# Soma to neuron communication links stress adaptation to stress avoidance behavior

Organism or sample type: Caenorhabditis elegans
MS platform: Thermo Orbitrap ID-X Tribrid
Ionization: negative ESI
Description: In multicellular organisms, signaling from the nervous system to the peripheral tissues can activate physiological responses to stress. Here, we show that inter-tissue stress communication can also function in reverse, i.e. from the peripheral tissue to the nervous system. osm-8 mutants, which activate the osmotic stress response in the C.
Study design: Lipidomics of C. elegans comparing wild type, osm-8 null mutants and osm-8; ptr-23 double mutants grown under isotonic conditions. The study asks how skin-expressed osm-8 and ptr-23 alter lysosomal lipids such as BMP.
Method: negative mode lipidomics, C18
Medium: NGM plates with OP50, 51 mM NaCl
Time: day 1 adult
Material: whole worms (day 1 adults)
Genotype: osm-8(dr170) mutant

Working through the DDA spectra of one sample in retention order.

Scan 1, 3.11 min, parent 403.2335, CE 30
m/z:50.9838 | RelativeIntensity:16
m/z:59.0139 | RelativeIntensity:100 | assignment:C2H3O2-
m/z:87.0093 | RelativeIntensity:24 | assignment:C3H3O3-
m/z:97.0660 | RelativeIntensity:32 | assignment:C6H9O-
m/z:240.9324 | RelativeIntensity:15
m/z:243.9278 | RelativeIntensity:15
Call: Ion formula C20H35O8-; adduct and structure open. Confidence 0.97.

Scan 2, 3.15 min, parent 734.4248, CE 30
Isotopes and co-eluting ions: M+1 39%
m/z:94.8733 | RelativeIntensity:6
m/z:109.0659 | RelativeIntensity:100 | assignment:C7H9O-
m/z:132.0271 | RelativeIntensity:5
m/z:153.0555 | RelativeIntensity:60 | assignment:C8H9O3-
m/z:168.0437 | RelativeIntensity:7 | assignment:C4H11NO4P-
m/z:171.0671 | RelativeIntensity:21 | assignment:C8H11O4-
m/z:185.0819 | RelativeIntensity:10 | assignment:C9H13O4-
m/z:223.0569 | RelativeIntensity:5
m/z:281.2489 | RelativeIntensity:85 | assignment:C18H33O2-
m/z:282.2534 | RelativeIntensity:6
m/z:501.1985 | RelativeIntensity:5
m/z:506.3265 | RelativeIntensity:33 | assignment:C25H49NO7P-
m/z:660.3881 | RelativeIntensity:55 | assignment:C33H59NO10P- loss of C3H6O2
m/z:661.3937 | RelativeIntensity:6
Call: Ion formula C36H65NO12P-; adduct and structure open. Class: Glycerophospholipids. Confidence 0.97.

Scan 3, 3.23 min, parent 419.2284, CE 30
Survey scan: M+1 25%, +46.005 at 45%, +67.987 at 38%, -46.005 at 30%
m/z:57.0348 | RelativeIntensity:43 | assignment:C3H5O-
m/z:59.0139 | RelativeIntensity:100 | assignment:C2H3O2-
m/z:97.0660 | RelativeIntensity:41 | assignment:C6H9O-
m/z:109.0386 | RelativeIntensity:35
m/z:109.9547 | RelativeIntensity:29
m/z:113.0611 | RelativeIntensity:39 | assignment:C6H9O2-
m/z:167.9927 | RelativeIntensity:29
m/z:205.8828 | RelativeIntensity:35
m/z:263.1501 | RelativeIntensity:39 | assignment:C12H23O6-
m/z:399.8901 | RelativeIntensity:30
Call: Ion formula C20H35O9-; adduct and structure open. Confidence 0.94.

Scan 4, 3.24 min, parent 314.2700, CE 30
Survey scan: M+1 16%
m/z:57.0345 | RelativeIntensity:2
m/z:59.0138 | RelativeIntensity:22 | assignment:C2H3O2-
m/z:70.0297 | RelativeIntensity:77 | assignment:C3H4NO-
m/z:73.0295 | RelativeIntensity:2
m/z:86.0246 | RelativeIntensity:8 | assignment:C3H4NO2-
m/z:87.0086 | RelativeIntensity:9 | assignment:C3H3O3-
m/z:97.0658 | RelativeIntensity:2
m/z:196.9551 | RelativeIntensity:3
m/z:225.2223 | RelativeIntensity:33 | assignment:C15H29O- loss of C3H7NO2
m/z:238.2544 | RelativeIntensity:2
m/z:253.9888 | RelativeIntensity:3
m/z:254.2489 | RelativeIntensity:14 | assignment:C16H32NO- loss of C2H4O2
m/z:266.2489 | RelativeIntensity:29 | assignment:C17H32NO- loss of CH4O2
m/z:268.2646 | RelativeIntensity:3
m/z:282.2438 | RelativeIntensity:16 | assignment:C17H32NO2- loss of CH4O
m/z:286.2752 | RelativeIntensity:23 | assignment:C17H36NO2- loss of CO
m/z:296.2625 | RelativeIntensity:2
m/z:314.2711 | RelativeIntensity:100 | assignment:C18H36NO3- precursor
Call: Ion formula C18H36NO3-; adduct and structure open. Confidence 0.99.

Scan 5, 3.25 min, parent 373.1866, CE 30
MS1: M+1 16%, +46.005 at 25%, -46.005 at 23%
m/z:57.0346 | RelativeIntensity:17 | assignment:C3H5O-
m/z:59.0138 | RelativeIntensity:100 | assignment:C2H3O2-
m/z:81.0187 | RelativeIntensity:11 | assignment:CH5O4-
m/z:87.0085 | RelativeIntensity:20 | assignment:C3H3O3-
m/z:120.0778 | RelativeIntensity:13
m/z:143.0714 | RelativeIntensity:15 | assignment:C7H11O3-
m/z:197.1388 | RelativeIntensity:11
m/z:360.2589 | RelativeIntensity:12
Call: Ion formula C18H29O8-; adduct and structure open. Confidence 0.97.

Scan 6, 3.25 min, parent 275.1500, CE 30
m/z:59.0140 | RelativeIntensity:100 | assignment:C2H3O2-
m/z:87.0087 | RelativeIntensity:59 | assignment:C3H3O3-
m/z:99.0460 | RelativeIntensity:34 | assignment:C5H7O2-
m/z:143.0720 | RelativeIntensity:33 | assignment:C7H11O3-
m/z:231.2130 | RelativeIntensity:47
m/z:264.8446 | RelativeIntensity:26
m/z:275.1528 | RelativeIntensity:93 | assignment:C13H23O6- precursor
Call: Ion formula C13H23O6-; adduct and structure open. Confidence 0.99.

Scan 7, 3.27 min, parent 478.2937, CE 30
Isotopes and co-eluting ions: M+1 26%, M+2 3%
m/z:196.0382 | RelativeIntensity:1
m/z:214.0487 | RelativeIntensity:3
m/z:281.2487 | RelativeIntensity:100 | assignment:C18H33O2-
m/z:282.2517 | RelativeIntensity:2
m/z:478.2941 | RelativeIntensity:5 | assignment:C23H45NO7P- precursor
Call: Ion formula C23H45NO7P-; adduct and structure open. Class: Glycerophospholipids. May be an in-source fragment. Confidence 1.00.

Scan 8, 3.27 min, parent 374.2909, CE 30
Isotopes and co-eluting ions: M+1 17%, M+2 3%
m/z:59.0138 | RelativeIntensity:38 | assignment:C2H3O2-
m/z:66.8908 | RelativeIntensity:3
m/z:70.0297 | RelativeIntensity:13 | assignment:C3H4NO-
m/z:94.8958 | RelativeIntensity:2
m/z:223.9512 | RelativeIntensity:2
m/z:225.2226 | RelativeIntensity:8 | assignment:C15H29O-
m/z:266.2501 | RelativeIntensity:6
m/z:282.2476 | RelativeIntensity:2
m/z:286.2769 | RelativeIntensity:11
m/z:314.2702 | RelativeIntensity:100 | assignment:C18H36NO3- loss of C2H4O2
Call: Ion formula C20H40NO5-; adduct and structure open. Class: Carboxylic acids and derivatives. Confidence 1.00.

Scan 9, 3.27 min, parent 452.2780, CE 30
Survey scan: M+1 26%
m/z:78.9591 | RelativeIntensity:1
m/z:140.0119 | RelativeIntensity:1
m/z:196.0376 | RelativeIntensity:9 | assignment:C5H11NO5P-
m/z:214.0487 | RelativeIntensity:2
m/z:255.2044 | RelativeIntensity:2
m/z:255.2330 | RelativeIntensity:100 | assignment:C16H31O2-
m/z:256.2386 | RelativeIntensity:2
m/z:452.2791 | RelativeIntensity:14 | assignment:C21H43NO7P- precursor
Call: Lipid: LPE 16:0 (C21H44NO7P, [M-H]-).

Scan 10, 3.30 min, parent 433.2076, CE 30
m/z:59.0139 | RelativeIntensity:100 | assignment:C2H3O2-
m/z:87.0088 | RelativeIntensity:32 | assignment:C3H3O3-
m/z:97.0660 | RelativeIntensity:26 | assignment:C6H9O-
m/z:99.0454 | RelativeIntensity:22 | assignment:C5H7O2-
m/z:218.0484 | RelativeIntensity:21
m/z:366.2279 | RelativeIntensity:20
m/z:367.1599 | RelativeIntensity:22
m/z:398.7413 | RelativeIntensity:20
Call: Ion formula C20H33O10-; adduct and structure open. Confidence 0.97.

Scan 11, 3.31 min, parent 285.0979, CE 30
m/z:59.0140 | RelativeIntensity:100 | assignment:C2H3O2-
m/z:87.0088 | RelativeIntensity:79 | assignment:C3H3O3-
m/z:177.1943 | RelativeIntensity:36
Call: Ion formula C13H17O7-; adduct and structure open. Confidence 0.96.

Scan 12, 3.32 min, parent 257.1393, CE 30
m/z:57.0346 | RelativeIntensity:36 | assignment:C3H5O-
m/z:59.0138 | RelativeIntensity:39 | assignment:C2H3O2-
m/z:61.9196 | RelativeIntensity:21
m/z:87.0087 | RelativeIntensity:39 | assignment:C3H3O3-
m/z:115.0814 | RelativeIntensity:22
m/z:153.0916 | RelativeIntensity:36 | assignment:C9H13O2-
m/z:155.0714 | RelativeIntensity:22 | assignment:C8H11O3-
m/z:203.1209 | RelativeIntensity:19
m/z:213.1137 | RelativeIntensity:29 | assignment:C11H17O4- loss of C2H4O
m/z:257.1401 | RelativeIntensity:100 | assignment:C13H21O5- precursor
Call: Ion formula C13H21O5-; adduct and structure open. Confidence 1.00.

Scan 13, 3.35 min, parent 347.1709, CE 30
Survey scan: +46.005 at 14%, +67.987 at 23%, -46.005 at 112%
m/z:59.0138 | RelativeIntensity:100 | assignment:C2H3O2-
m/z:113.0609 | RelativeIntensity:23 | assignment:C6H9O2-
m/z:140.0103 | RelativeIntensity:16
m/z:312.0722 | RelativeIntensity:19
Call: Ion formula C16H27O8-; adduct and structure open. Confidence 0.93.

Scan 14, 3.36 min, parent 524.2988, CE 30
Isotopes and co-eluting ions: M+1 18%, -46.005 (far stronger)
m/z:87.0088 | RelativeIntensity:16 | assignment:C3H3O3-
m/z:263.9480 | RelativeIntensity:17
m/z:269.2485 | RelativeIntensity:100 | assignment:C17H33O2-
m/z:448.3841 | RelativeIntensity:14
Call: Ion formula C24H47NO9P-; adduct and structure open. Class: Glycerophospholipids. This ion alone may not settle the call. Confidence 0.92.

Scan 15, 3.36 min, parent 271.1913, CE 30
m/z:59.0137 | RelativeIntensity:51 | assignment:C2H3O2-
m/z:73.0294 | RelativeIntensity:40 | assignment:C3H5O2-
m/z:87.0090 | RelativeIntensity:81 | assignment:C3H3O3-
m/z:227.1300 | RelativeIntensity:32
m/z:259.7921 | RelativeIntensity:32
m/z:271.1928 | RelativeIntensity:100 | assignment:C15H27O4- precursor
Call: Ion formula C15H27O4-; adduct and structure open. Confidence 0.99.

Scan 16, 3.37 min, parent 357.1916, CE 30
m/z:57.0346 | RelativeIntensity:27 | assignment:C3H5O-
m/z:59.0140 | RelativeIntensity:100 | assignment:C2H3O2-
m/z:70.0691 | RelativeIntensity:30
m/z:87.0086 | RelativeIntensity:46 | assignment:C3H3O3-
m/z:121.9143 | RelativeIntensity:24
m/z:143.0713 | RelativeIntensity:39 | assignment:C7H11O3-
m/z:357.1908 | RelativeIntensity:29 | assignment:C18H29O7- precursor
Call: Ion formula C18H29O7-; adduct and structure open. Confidence 0.99.

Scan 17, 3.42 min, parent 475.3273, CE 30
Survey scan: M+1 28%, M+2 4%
m/z:59.0138 | RelativeIntensity:100 | assignment:C2H3O2-
m/z:95.9734 | RelativeIntensity:2
m/z:97.0658 | RelativeIntensity:2
m/z:228.0496 | RelativeIntensity:1
m/z:285.2126 | RelativeIntensity:1
m/z:388.3870 | RelativeIntensity:2
Call: Tentative composition C25H47O8-. Confidence 0.59.

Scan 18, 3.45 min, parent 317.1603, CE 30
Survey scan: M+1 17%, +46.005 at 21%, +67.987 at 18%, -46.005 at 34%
m/z:59.0138 | RelativeIntensity:100 | assignment:C2H3O2-
m/z:87.0092 | RelativeIntensity:15 | assignment:C3H3O3-
m/z:88.0699 | RelativeIntensity:10
m/z:99.0453 | RelativeIntensity:31 | assignment:C5H7O2-
m/z:127.0412 | RelativeIntensity:14
m/z:143.0711 | RelativeIntensity:19 | assignment:C7H11O3-
m/z:159.8646 | RelativeIntensity:11
m/z:301.1566 | RelativeIntensity:11
m/z:317.1598 | RelativeIntensity:15 | assignment:C15H25O7- precursor
Call: Ion formula C15H25O7-; adduct and structure open. Confidence 0.98.

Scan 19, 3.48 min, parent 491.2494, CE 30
m/z:59.0139 | RelativeIntensity:100 | assignment:C2H3O2-
m/z:87.0084 | RelativeIntensity:33 | assignment:C3H3O3-
m/z:97.0665 | RelativeIntensity:30 | assignment:C6H9O-
m/z:99.0445 | RelativeIntensity:26 | assignment:C5H7O2-
Call: Ion formula C23H39O11-; adduct and structure open. This ion alone may not settle the call. Confidence 0.94.

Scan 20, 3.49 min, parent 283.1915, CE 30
m/z:57.0346 | RelativeIntensity:24 | assignment:C3H5O-
m/z:59.0138 | RelativeIntensity:27 | assignment:C2H3O2-
m/z:73.1048 | RelativeIntensity:17
m/z:76.9932 | RelativeIntensity:17
m/z:83.0499 | RelativeIntensity:31 | assignment:C5H7O-
m/z:99.0445 | RelativeIntensity:21 | assignment:C5H7O2-
m/z:203.9823 | RelativeIntensity:17
m/z:239.1989 | RelativeIntensity:20
m/z:283.1913 | RelativeIntensity:100 | assignment:C16H27O4- precursor
Call: Ion formula C16H27O4-; adduct and structure open. Confidence 0.94.

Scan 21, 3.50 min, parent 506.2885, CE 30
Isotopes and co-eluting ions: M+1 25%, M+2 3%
m/z:78.9588 | RelativeIntensity:1
m/z:140.0118 | RelativeIntensity:7 | assignment:C2H7NO4P-
m/z:196.0381 | RelativeIntensity:3
m/z:242.0435 | RelativeIntensity:5 | assignment:C6H13NO7P-
m/z:281.2487 | RelativeIntensity:100 | assignment:C18H33O2-
m/z:282.2521 | RelativeIntensity:6
m/z:309.2713 | RelativeIntensity:1
m/z:506.2888 | RelativeIntensity:3 | assignment:C24H45NO8P- precursor
Call: Ion C24H45NO8P-, likely [M-H]- of C24H46NO8P; structure open. Class: Glycerophospholipids. Confidence 0.99.
Chance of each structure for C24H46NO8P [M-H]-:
  CCCCCCCCC=CCCCCCCCC(=O)OCC(COP(=O)(O)OCCN)OC=O (in silico) 0.15
  CCCCCCCCC=CCCCCCCCC(=O)OC(COC=O)COP(=O)(O)OCCN (in silico) 0.08
  other 0.77

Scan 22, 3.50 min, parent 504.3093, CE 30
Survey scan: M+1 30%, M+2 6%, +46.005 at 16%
m/z:61.9883 | RelativeIntensity:3
m/z:112.9860 | RelativeIntensity:2
m/z:143.9315 | RelativeIntensity:2
m/z:214.0497 | RelativeIntensity:3
m/z:307.2643 | RelativeIntensity:100 | assignment:C20H35O2-
m/z:307.3313 | RelativeIntensity:2
m/z:308.2689 | RelativeIntensity:7
m/z:411.3510 | RelativeIntensity:2
m/z:483.5529 | RelativeIntensity:1
m/z:504.3108 | RelativeIntensity:4 | assignment:C25H47NO7P- precursor
Call: Fragments are those of a lysophosphatidylethanolamine. Mass fits LPE 20:2, C25H48NO7P, as [M-H]-.

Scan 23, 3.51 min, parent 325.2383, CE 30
m/z:281.2130 | RelativeIntensity:44 | assignment:C17H29O3- loss of C2H4O
m/z:281.2494 | RelativeIntensity:46 | assignment:C18H33O2- loss of CO2
m/z:325.2375 | RelativeIntensity:100 | assignment:C19H33O4- precursor
Call: Ion formula C19H33O4-; adduct and structure open. Confidence 0.98.

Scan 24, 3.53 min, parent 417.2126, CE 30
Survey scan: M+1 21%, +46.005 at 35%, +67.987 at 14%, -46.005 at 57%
m/z:59.0138 | RelativeIntensity:100 | assignment:C2H3O2-
m/z:87.0088 | RelativeIntensity:19 | assignment:C3H3O3-
m/z:99.0459 | RelativeIntensity:12 | assignment:C5H7O2-
m/z:105.8461 | RelativeIntensity:12
m/z:228.2096 | RelativeIntensity:14
Call: Ion formula C20H33O9-; adduct and structure open. Confidence 0.92.

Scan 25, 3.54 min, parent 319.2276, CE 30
m/z:59.0138 | RelativeIntensity:69 | assignment:C2H3O2-
m/z:87.0090 | RelativeIntensity:18 | assignment:C3H3O3-
m/z:275.2379 | RelativeIntensity:100 | assignment:C19H31O- loss of CO2
m/z:319.2278 | RelativeIntensity:74 | assignment:C20H31O3- precursor
Call: Ion C20H31O3-, likely [M-H]- of C20H32O3; structure open. Confidence 0.95.

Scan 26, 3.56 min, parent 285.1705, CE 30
m/z:59.0139 | RelativeIntensity:100 | assignment:C2H3O2-
m/z:65.0553 | RelativeIntensity:35
m/z:87.0089 | RelativeIntensity:63 | assignment:C3H3O3-
m/z:129.9449 | RelativeIntensity:35
m/z:172.9405 | RelativeIntensity:36
m/z:285.1702 | RelativeIntensity:47 | assignment:C15H25O5- precursor
Call: Ion formula C15H25O5-; adduct and structure open. Confidence 0.90.

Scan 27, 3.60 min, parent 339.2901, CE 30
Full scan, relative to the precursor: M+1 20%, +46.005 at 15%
m/z:59.0138 | RelativeIntensity:2 | assignment:C2H3O2-
m/z:87.0088 | RelativeIntensity:1 | assignment:C3H3O3-
m/z:295.2278 | RelativeIntensity:1 | assignment:C18H31O3- loss of C3H8
m/z:295.2653 | RelativeIntensity:1 | assignment:C19H35O2- loss of C2H4O
m/z:321.2437 | RelativeIntensity:1
m/z:339.2910 | RelativeIntensity:100 | assignment:C21H39O3- precursor
Call: Ion C21H39O3-, likely [M-H]- of C21H40O3; structure open. Confidence 0.94.

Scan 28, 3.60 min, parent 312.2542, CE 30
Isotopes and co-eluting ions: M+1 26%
m/z:59.0138 | RelativeIntensity:17 | assignment:C2H3O2-
m/z:86.0246 | RelativeIntensity:37 | assignment:C3H4NO2-
m/z:91.0219 | RelativeIntensity:15
m/z:141.8881 | RelativeIntensity:7
m/z:199.1695 | RelativeIntensity:8 | assignment:C12H23O2-
m/z:282.2436 | RelativeIntensity:100 | assignment:C17H32NO2- loss of CH2O
m/z:283.2456 | RelativeIntensity:7
Call: Ion formula C18H34NO3-; adduct and structure open. Confidence 0.90.

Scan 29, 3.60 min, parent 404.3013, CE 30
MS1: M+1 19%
m/z:59.0138 | RelativeIntensity:100 | assignment:C2H3O2-
m/z:86.0246 | RelativeIntensity:25 | assignment:C3H4NO2-
m/z:268.2647 | RelativeIntensity:7 | assignment:C17H34NO-
m/z:282.2440 | RelativeIntensity:84 | assignment:C17H32NO2-
m/z:312.2546 | RelativeIntensity:23 | assignment:C18H34NO3- loss of C3H8O3
Call: Ion formula C21H42NO6-; adduct and structure open. This ion alone may not settle the call. Confidence 0.98.
